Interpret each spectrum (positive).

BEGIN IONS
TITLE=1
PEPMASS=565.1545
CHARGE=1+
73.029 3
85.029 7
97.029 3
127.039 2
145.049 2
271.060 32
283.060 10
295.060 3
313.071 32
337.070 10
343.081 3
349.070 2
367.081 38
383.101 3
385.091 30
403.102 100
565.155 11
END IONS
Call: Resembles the [M+H]+ spectrum of Meloside A (O=c1cc(-c2ccc(O)cc2)oc2cc(O)c(C3OC(CO)C(O)C(O)C3OC3OC(CO)C(O)C(O)C3O)c(O)c12, m/z 595.1657); the precursor differs by -CH2O. So [M+H]+ of C26H28O14. The formula is firmer than the structure. Elutes at 4.6 min.
Annotated peaks: m/z 85.029 C4H5O2+; m/z 97.029 C5H5O2+; m/z 145.049 C6H9O4+; m/z 271.060 C15H11O5+; m/z 283.060 C16H11O5+; m/z 295.060 C17H11O5+; m/z 313.071 C17H13O6+; m/z 337.070 C19H13O6+; m/z 367.081 C20H15O7+ (loss of C6H14O7); m/z 385.091 C20H17O8+ (loss of C6H12O6); m/z 403.102 C20H19O9+ (loss of C6H10O5); m/z 565.155 C26H29O14+ precursor

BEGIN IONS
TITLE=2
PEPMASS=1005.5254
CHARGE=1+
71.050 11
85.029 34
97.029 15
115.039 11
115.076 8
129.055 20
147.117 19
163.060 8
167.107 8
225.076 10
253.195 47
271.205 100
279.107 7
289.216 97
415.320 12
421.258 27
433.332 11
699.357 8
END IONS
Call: Ion formula C49H81O21+; adduct and structure open. Class: Steroids and steroid derivatives. Confidence 0.99. Elutes at 4.6 min.
Annotated peaks: m/z 71.050 C4H7O+; m/z 85.029 C4H5O2+; m/z 97.029 C5H5O2+; m/z 115.039 C5H7O3+; m/z 115.076 C6H11O2+; m/z 129.055 C6H9O3+; m/z 147.117 C11H15+; m/z 163.060 C6H11O5+; m/z 167.107 C10H15O2+; m/z 225.076 C11H13O5+; m/z 253.195 C19H25+; m/z 271.205 C19H27O+; m/z 279.107 C11H19O8+; m/z 289.216 C19H29O2+; m/z 415.320 C27H43O3+; m/z 421.258 C24H37O6+; m/z 433.332 C27H45O4+; m/z 699.357 C35H55O14+

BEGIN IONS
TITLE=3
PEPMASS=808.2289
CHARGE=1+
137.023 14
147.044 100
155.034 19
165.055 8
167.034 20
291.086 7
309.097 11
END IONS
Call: Likely formula C36H38O20 ([M+NH4]+, ion C36H42NO20+). Confidence 0.94. Elutes at 4.6 min.
Annotated peaks: m/z 137.023 C7H5O3+; m/z 147.044 C9H7O2+; m/z 155.034 C7H7O4+; m/z 165.055 C9H9O3+; m/z 167.034 C8H7O4+; m/z 291.086 C15H15O6+; m/z 309.097 C15H17O7+

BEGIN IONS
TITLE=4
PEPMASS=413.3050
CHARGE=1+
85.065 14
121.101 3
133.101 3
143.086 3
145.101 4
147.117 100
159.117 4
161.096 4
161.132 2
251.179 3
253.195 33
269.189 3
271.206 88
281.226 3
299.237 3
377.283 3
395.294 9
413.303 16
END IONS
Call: Ion formula C27H41O3+; adduct and structure open. Class: Steroids and steroid derivatives. Confidence 0.99. Elutes at 4.7 min.
Annotated peaks: m/z 85.065 C5H9O+; m/z 145.101 C11H13+; m/z 147.117 C11H15+; m/z 159.117 C12H15+; m/z 253.195 C19H25+ (loss of C8H16O3); m/z 271.206 C19H27O+ (loss of C8H14O2); m/z 395.294 C27H39O2+ (loss of H2O); m/z 413.303 C27H41O3+ precursor

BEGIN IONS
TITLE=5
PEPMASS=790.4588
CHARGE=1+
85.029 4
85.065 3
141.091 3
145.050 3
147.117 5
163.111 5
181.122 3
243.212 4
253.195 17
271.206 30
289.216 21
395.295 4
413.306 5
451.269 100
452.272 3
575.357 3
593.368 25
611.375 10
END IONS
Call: Likely formula C39H64O15 ([M+NH4]+, ion C39H68NO15+). Class: Steroids and steroid derivatives. Confidence 0.99. Elutes at 4.7 min.
Annotated peaks: m/z 147.117 C11H15+; m/z 163.111 C11H15O+; m/z 243.212 C18H27+; m/z 253.195 C19H25+; m/z 271.206 C19H27O+; m/z 289.216 C19H29O2+; m/z 413.306 C27H41O3+; m/z 451.269 C25H39O7+; m/z 593.368 C33H53O9+ (loss of C6H15NO6)

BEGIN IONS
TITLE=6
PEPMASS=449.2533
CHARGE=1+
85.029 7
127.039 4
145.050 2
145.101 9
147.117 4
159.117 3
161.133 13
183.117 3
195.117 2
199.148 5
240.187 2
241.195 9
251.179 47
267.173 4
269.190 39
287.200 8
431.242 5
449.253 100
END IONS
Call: Ion formula C25H37O7+; adduct and structure open. Class: Steroids and steroid derivatives. Confidence 0.99. Elutes at 4.7 min.
Annotated peaks: m/z 85.029 C4H5O2+; m/z 145.050 C6H9O4+; m/z 145.101 C11H13+; m/z 147.117 C11H15+; m/z 159.117 C12H15+; m/z 161.133 C12H17+; m/z 183.117 C14H15+; m/z 199.148 C15H19+; m/z 241.195 C18H25+; m/z 251.179 C19H23+ (loss of C6H14O7); m/z 267.173 C19H23O+ (loss of C6H14O6); m/z 269.190 C19H25O+ (loss of C6H12O6); m/z 287.200 C19H27O2+ (loss of C6H10O5); m/z 431.242 C25H35O6+ (loss of H2O); m/z 449.253 C25H37O7+ precursor

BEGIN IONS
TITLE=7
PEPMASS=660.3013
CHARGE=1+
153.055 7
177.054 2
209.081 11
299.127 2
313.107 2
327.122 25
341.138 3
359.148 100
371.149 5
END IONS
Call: Likely formula C34H42O12 ([M+NH4]+, ion C34H46NO12+). Confidence 0.98. Elutes at 4.7 min.
Annotated peaks: m/z 153.055 C8H9O3+; m/z 209.081 C11H13O4+; m/z 327.122 C19H19O5+; m/z 359.148 C20H23O6+; m/z 371.149 C21H23O6+

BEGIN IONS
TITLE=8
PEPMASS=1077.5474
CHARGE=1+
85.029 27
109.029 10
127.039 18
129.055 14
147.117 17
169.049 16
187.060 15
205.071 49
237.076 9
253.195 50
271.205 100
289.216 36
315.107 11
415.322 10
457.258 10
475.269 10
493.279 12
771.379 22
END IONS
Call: Likely formula C52H84O23 ([M+H]+, ion C52H85O23+). Class: Steroids and steroid derivatives. Confidence 0.92. Elutes at 4.7 min.
Annotated peaks: m/z 85.029 C4H5O2+; m/z 109.029 C6H5O2+; m/z 129.055 C6H9O3+; m/z 147.117 C11H15+; m/z 169.049 C8H9O4+; m/z 187.060 C8H11O5+; m/z 205.071 C8H13O6+; m/z 237.076 C12H13O5+; m/z 253.195 C19H25+; m/z 271.205 C19H27O+; m/z 289.216 C19H29O2+; m/z 315.107 C14H19O8+; m/z 415.322 C27H43O3+; m/z 457.258 C27H37O6+; m/z 475.269 C27H39O7+; m/z 493.279 C27H41O8+; m/z 771.379 C38H59O16+

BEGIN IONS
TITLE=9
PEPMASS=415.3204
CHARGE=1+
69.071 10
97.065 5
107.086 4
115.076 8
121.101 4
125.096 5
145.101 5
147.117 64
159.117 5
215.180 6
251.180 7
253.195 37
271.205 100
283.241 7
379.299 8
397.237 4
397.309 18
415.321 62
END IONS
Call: Ion formula C27H43O3+; adduct and structure open. Class: Prenol lipids. Possibly formed in the source. Confidence 1.00. Elutes at 4.8 min.
Annotated peaks: m/z 69.071 C5H9+; m/z 97.065 C6H9O+; m/z 107.086 C8H11+; m/z 115.076 C6H11O2+; m/z 121.101 C9H13+; m/z 125.096 C8H13O+; m/z 145.101 C11H13+; m/z 147.117 C11H15+; m/z 159.117 C12H15+; m/z 215.180 C16H23+; m/z 253.195 C19H25+ (loss of C8H18O3); m/z 271.205 C19H27O+ (loss of C8H16O2); m/z 283.241 C21H31+ (loss of C6H12O3); m/z 379.299 C27H39O+ (loss of 2 H2O); m/z 397.309 C27H41O2+ (loss of H2O); m/z 415.321 C27H43O3+ precursor

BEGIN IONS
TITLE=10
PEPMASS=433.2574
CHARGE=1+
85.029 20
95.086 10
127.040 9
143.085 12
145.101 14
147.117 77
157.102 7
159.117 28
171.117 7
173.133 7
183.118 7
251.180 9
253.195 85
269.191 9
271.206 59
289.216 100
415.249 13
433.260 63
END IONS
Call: Ion formula C25H37O6+; adduct and structure open. Class: Steroids and steroid derivatives. Confidence 0.99. Elutes at 4.9 min.
Annotated peaks: m/z 85.029 C4H5O2+; m/z 95.086 C7H11+; m/z 143.085 C11H11+; m/z 145.101 C11H13+; m/z 147.117 C11H15+; m/z 157.102 C12H13+; m/z 159.117 C12H15+; m/z 171.117 C13H15+; m/z 173.133 C13H17+; m/z 183.118 C14H15+; m/z 251.180 C19H23+ (loss of C6H14O6); m/z 253.195 C19H25+ (loss of C6H12O6); m/z 269.191 C19H25O+ (loss of C6H12O5); m/z 271.206 C19H27O+ (loss of C6H10O5); m/z 289.216 C19H29O2+ (loss of C6H8O4); m/z 415.249 C25H35O5+ (loss of H2O); m/z 433.260 C25H37O6+ precursor

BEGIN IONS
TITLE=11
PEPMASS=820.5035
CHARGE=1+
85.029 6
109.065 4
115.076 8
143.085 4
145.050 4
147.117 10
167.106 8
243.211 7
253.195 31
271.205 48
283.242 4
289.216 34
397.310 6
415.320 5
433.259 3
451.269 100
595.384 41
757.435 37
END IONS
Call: Likely formula C41H70O15 ([M+NH4]+, ion C41H74NO15+). Class: Steroids and steroid derivatives. Confidence 0.96. Elutes at 4.9 min.
Annotated peaks: m/z 85.029 C4H5O2+; m/z 109.065 C7H9O+; m/z 115.076 C6H11O2+; m/z 147.117 C11H15+; m/z 167.106 C10H15O2+; m/z 243.211 C18H27+; m/z 253.195 C19H25+; m/z 271.205 C19H27O+; m/z 289.216 C19H29O2+; m/z 397.310 C27H41O2+; m/z 415.320 C27H43O3+; m/z 451.269 C25H39O7+; m/z 595.384 C33H55O9+; m/z 757.435 C39H65O14+ (loss of C2H9NO)

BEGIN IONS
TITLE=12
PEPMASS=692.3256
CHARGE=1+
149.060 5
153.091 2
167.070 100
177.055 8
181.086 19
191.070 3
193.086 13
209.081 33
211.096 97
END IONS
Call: Likely formula C35H46O13 ([M+NH4]+, ion C35H50NO13+). Confidence 0.96. Elutes at 4.9 min.
Annotated peaks: m/z 149.060 C9H9O2+; m/z 167.070 C9H11O3+; m/z 177.055 C10H9O3+; m/z 181.086 C10H13O3+; m/z 193.086 C11H13O3+; m/z 209.081 C11H13O4+; m/z 211.096 C11H15O4+

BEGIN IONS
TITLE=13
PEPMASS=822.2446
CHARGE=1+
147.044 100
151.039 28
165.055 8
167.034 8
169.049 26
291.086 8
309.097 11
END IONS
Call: Likely formula C37H40O20 ([M+NH4]+, ion C37H44NO20+). Confidence 0.91. Elutes at 4.9 min.
Annotated peaks: m/z 147.044 C9H7O2+; m/z 151.039 C8H7O3+; m/z 165.055 C9H9O3+; m/z 167.034 C8H7O4+; m/z 169.049 C8H9O4+; m/z 291.086 C15H15O6+; m/z 309.097 C15H17O7+

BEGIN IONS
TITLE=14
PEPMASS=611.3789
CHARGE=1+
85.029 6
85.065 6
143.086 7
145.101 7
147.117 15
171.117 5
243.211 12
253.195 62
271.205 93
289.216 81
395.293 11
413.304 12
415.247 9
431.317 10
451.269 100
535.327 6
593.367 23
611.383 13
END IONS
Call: Likely formula C33H54O10 ([M+H]+, ion C33H55O10+). Class: Steroids and steroid derivatives. Confidence 0.99. Elutes at 5.0 min.
Annotated peaks: m/z 85.029 C4H5O2+; m/z 85.065 C5H9O+; m/z 143.086 C11H11+; m/z 145.101 C11H13+; m/z 147.117 C11H15+; m/z 171.117 C13H15+; m/z 243.211 C18H27+; m/z 253.195 C19H25+; m/z 271.205 C19H27O+; m/z 289.216 C19H29O2+; m/z 413.304 C27H41O3+ (loss of C6H14O7); m/z 431.317 C27H43O4+ (loss of C6H12O6); m/z 451.269 C25H39O7+ (loss of C8H16O3); m/z 535.327 C30H47O8+ (loss of C3H8O2); m/z 593.367 C33H53O9+ (loss of H2O); m/z 611.383 C33H55O10+ precursor

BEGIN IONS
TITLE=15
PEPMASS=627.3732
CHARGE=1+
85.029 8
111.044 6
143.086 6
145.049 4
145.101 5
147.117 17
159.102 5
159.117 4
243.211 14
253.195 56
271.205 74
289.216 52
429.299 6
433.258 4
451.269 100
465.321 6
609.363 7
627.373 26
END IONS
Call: Likely formula C33H54O11 ([M+H]+, ion C33H55O11+). Class: Steroids and steroid derivatives. Confidence 0.99. Elutes at 5.0 min.
Annotated peaks: m/z 85.029 C4H5O2+; m/z 111.044 C6H7O2+; m/z 143.086 C11H11+; m/z 145.049 C6H9O4+; m/z 145.101 C11H13+; m/z 147.117 C11H15+; m/z 159.102 C8H15O3+; m/z 159.117 C12H15+; m/z 243.211 C18H27+; m/z 253.195 C19H25+; m/z 271.205 C19H27O+; m/z 289.216 C19H29O2+; m/z 429.299 C27H41O4+ (loss of C6H14O7); m/z 433.258 C25H37O6+ (loss of C8H18O5); m/z 451.269 C25H39O7+ (loss of C8H16O4); m/z 465.321 C27H45O6+ (loss of C6H10O5); m/z 609.363 C33H53O10+ (loss of H2O); m/z 627.373 C33H55O11+ precursor

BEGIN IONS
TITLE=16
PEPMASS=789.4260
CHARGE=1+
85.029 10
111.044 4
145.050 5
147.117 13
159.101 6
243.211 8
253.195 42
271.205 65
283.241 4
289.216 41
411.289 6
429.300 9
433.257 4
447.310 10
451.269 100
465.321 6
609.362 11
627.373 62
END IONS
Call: Likely formula C39H64O16 ([M+H]+, ion C39H65O16+). Class: Steroids and steroid derivatives. Confidence 0.95. Elutes at 5.0 min.
Annotated peaks: m/z 85.029 C4H5O2+; m/z 111.044 C6H7O2+; m/z 145.050 C6H9O4+; m/z 147.117 C11H15+; m/z 159.101 C8H15O3+; m/z 243.211 C18H27+; m/z 253.195 C19H25+; m/z 271.205 C19H27O+; m/z 289.216 C19H29O2+; m/z 411.289 C27H39O3+; m/z 429.300 C27H41O4+; m/z 447.310 C27H43O5+; m/z 451.269 C25H39O7+; m/z 465.321 C27H45O6+; m/z 609.362 C33H53O10+ (loss of C6H12O6); m/z 627.373 C33H55O11+ (loss of C6H10O5)

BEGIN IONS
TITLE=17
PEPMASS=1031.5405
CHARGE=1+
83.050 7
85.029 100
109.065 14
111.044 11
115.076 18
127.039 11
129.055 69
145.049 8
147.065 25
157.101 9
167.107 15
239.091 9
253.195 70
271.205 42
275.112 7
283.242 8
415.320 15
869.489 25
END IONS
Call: Ion formula C51H83O21+; adduct and structure open. Class: Steroids and steroid derivatives. Confidence 1.00. Elutes at 5.0 min.
Chance of each structure: Protodioscin, CC(CCC1(O)OC2CC3C4CC=C5CC(OC6OC(CO)C(OC7OC(C)C(O)C(O)C7O)C(O)C6OC6OC(C)C(O)C(O)C6O)CCC5(C)C4CCC3(C)C2C1C)COC1OC(CO)C(O)C(O)C1O as [M+H-H2O]+ (29%); Pseudoprotodioscin, CC1=C(CCC(C)COC2OC(CO)C(O)C(O)C2O)OC2CC3C4CC=C5CC(OC6OC(CO)C(OC7OC(C)C(O)C(O)C7O)C(O)C6OC6OC(C)C(O)C(O)C6O)CCC5(C)C4CCC3(C)C12 as [M+H]+ (6%); CC(CCC1(O)OC2CC3C4CC=C5CC(OC6OC(CO)C(O)C(OC7OC(C)C(O)C(O)C7O)C6OC6OC(C)C(O)C(O)C6O)CCC5(C)C4CCC3(C)C2C1C)COC1OC(CO)C(O)C(O)C1O as [M+H-H2O]+ (4%); none of these (61%)
Annotated peaks: m/z 83.050 C5H7O+; m/z 85.029 C4H5O2+; m/z 109.065 C7H9O+; m/z 111.044 C6H7O2+; m/z 115.076 C6H11O2+; m/z 129.055 C6H9O3+; m/z 145.049 C6H9O4+; m/z 147.065 C6H11O4+; m/z 157.101 C12H13+; m/z 167.107 C10H15O2+; m/z 239.091 C12H15O5+; m/z 253.195 C19H25+; m/z 271.205 C19H27O+; m/z 275.112 C12H19O7+; m/z 283.242 C21H31+; m/z 415.320 C27H43O3+; m/z 869.489 C45H73O16+ (loss of C6H10O5)

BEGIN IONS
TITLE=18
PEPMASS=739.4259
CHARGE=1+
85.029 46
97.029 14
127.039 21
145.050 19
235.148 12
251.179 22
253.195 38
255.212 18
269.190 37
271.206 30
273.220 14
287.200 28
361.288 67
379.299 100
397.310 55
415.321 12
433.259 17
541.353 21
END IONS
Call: Ion formula C39H63O13+; adduct and structure open. Class: Steroids and steroid derivatives. Confidence 0.99. Elutes at 5.1 min.
Annotated peaks: m/z 85.029 C4H5O2+; m/z 97.029 C5H5O2+; m/z 145.050 C6H9O4+; m/z 235.148 C18H19+; m/z 251.179 C19H23+; m/z 253.195 C19H25+; m/z 255.212 C19H27+; m/z 269.190 C19H25O+; m/z 271.206 C19H27O+; m/z 273.220 C19H29O+; m/z 287.200 C19H27O2+; m/z 361.288 C27H37+; m/z 379.299 C27H39O+; m/z 397.310 C27H41O2+; m/z 415.321 C27H43O3+; m/z 433.259 C25H37O6+; m/z 541.353 C33H49O6+ (loss of C6H14O7)

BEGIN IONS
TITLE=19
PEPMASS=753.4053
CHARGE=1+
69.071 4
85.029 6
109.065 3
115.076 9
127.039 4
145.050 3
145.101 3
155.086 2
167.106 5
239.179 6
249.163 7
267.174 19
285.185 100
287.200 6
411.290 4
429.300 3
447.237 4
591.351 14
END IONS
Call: Ion formula C39H61O14+; adduct and structure open. Class: Steroids and steroid derivatives. Confidence 0.99. Elutes at 5.1 min.
Annotated peaks: m/z 69.071 C5H9+; m/z 85.029 C4H5O2+; m/z 115.076 C6H11O2+; m/z 167.106 C10H15O2+; m/z 239.179 C18H23+; m/z 249.163 C19H21+; m/z 267.174 C19H23O+; m/z 285.185 C19H25O2+; m/z 287.200 C19H27O2+; m/z 591.351 C33H51O9+ (loss of C6H10O5)

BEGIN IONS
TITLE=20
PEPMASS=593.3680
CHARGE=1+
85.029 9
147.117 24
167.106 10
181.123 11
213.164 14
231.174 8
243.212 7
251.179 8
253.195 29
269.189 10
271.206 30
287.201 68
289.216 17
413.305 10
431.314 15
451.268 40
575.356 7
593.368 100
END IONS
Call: Likely formula C33H52O9 ([M+H]+, ion C33H53O9+). Class: Steroids and steroid derivatives. Confidence 0.94. Elutes at 5.1 min.
Annotated peaks: m/z 85.029 C4H5O2+; m/z 147.117 C11H15+; m/z 167.106 C10H15O2+; m/z 181.123 C11H17O2+; m/z 213.164 C16H21+; m/z 231.174 C16H23O+; m/z 243.212 C18H27+; m/z 251.179 C19H23+; m/z 253.195 C19H25+; m/z 269.189 C19H25O+; m/z 271.206 C19H27O+; m/z 287.201 C19H27O2+; m/z 289.216 C19H29O2+; m/z 413.305 C27H41O3+ (loss of C6H12O6); m/z 431.314 C27H43O4+ (loss of C6H10O5); m/z 451.268 C25H39O7+ (loss of C8H14O2); m/z 575.356 C33H51O8+ (loss of H2O); m/z 593.368 C33H53O9+ precursor

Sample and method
Organism or sample type: Cordyline fruticosa
Instrument: Orbitrap Fusion
Study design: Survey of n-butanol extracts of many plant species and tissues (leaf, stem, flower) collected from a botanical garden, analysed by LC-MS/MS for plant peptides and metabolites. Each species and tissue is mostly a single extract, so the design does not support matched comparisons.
Setting: botanical garden, adult live plants
Material: leaf
Project: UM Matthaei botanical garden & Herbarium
Tags: Plant peptides
